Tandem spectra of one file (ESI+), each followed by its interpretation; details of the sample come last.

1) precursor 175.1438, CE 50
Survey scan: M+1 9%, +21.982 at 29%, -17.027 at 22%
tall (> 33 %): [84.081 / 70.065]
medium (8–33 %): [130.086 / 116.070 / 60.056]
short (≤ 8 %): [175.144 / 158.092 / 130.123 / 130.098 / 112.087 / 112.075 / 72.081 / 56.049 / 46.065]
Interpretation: Composition C8H19N2O2+; not identified further. Likely class: Carboxylic acids and derivatives. Estimated probability 1.00. Retention 712 s.
Peak assignments: 46.065 C2H8N+ (C6H11NO2 lost); 70.065 C4H8N+ (C4H11NO2 lost); 72.081 C4H10N+ (C4H9NO2 lost); 84.081 C5H10N+ (C3H9NO2 lost); 116.070 C5H10NO2+ (C3H9N lost); 130.086 C6H12NO2+ (C2H7N lost); 175.144 precursor

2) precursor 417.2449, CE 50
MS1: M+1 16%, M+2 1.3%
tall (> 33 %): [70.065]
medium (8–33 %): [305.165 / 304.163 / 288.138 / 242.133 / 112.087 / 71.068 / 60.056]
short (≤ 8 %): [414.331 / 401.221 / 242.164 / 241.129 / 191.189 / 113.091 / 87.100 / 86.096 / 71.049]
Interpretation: C17H33N6O6+; most likely C17H32N6O6 as [M+H]+. No structure assigned. Estimated probability 0.95. Retention 712 s.
Peak assignments: 70.065 C4H8N+; 71.049 C4H7O+; 86.096 C5H12N+; 112.087 C5H10N3+; 241.129 C10H17N4O3+ (C7H16N2O3 lost)

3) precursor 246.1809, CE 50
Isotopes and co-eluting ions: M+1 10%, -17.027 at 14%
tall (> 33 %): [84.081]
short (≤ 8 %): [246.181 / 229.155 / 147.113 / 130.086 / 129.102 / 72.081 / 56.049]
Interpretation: C11H24N3O3+; most likely C11H23N3O3 as [M+H]+. No structure assigned. Likely class: Carboxylic acids and derivatives. Estimated probability 1.00. Retention 713 s.
Ranked candidates for C11H23N3O3 [M+H]+: Lysylvaline, CC(C)C(NC(=O)C(N)CCCCN)C(=O)O: 0.30; Valyllysine, CC(C)C(N)C(=O)NC(CCCCN)C(=O)O: 0.05; none of these: 0.65
Peak assignments: 72.081 C4H10N+ (C7H14N2O3 lost); 84.081 C5H10N+ (C6H14N2O3 lost); 129.102 C6H13N2O+ (C5H11NO2 lost); 147.113 C6H15N2O2+ (C5H9NO lost); 246.181 precursor

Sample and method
Organism: Escherichia coli
Acquired on: Thermo Orbitrap Exploris 240
Material: culture supernatant
Strain: clinical isolate
Treatment: untreated growth control
Time: 4 h
Project: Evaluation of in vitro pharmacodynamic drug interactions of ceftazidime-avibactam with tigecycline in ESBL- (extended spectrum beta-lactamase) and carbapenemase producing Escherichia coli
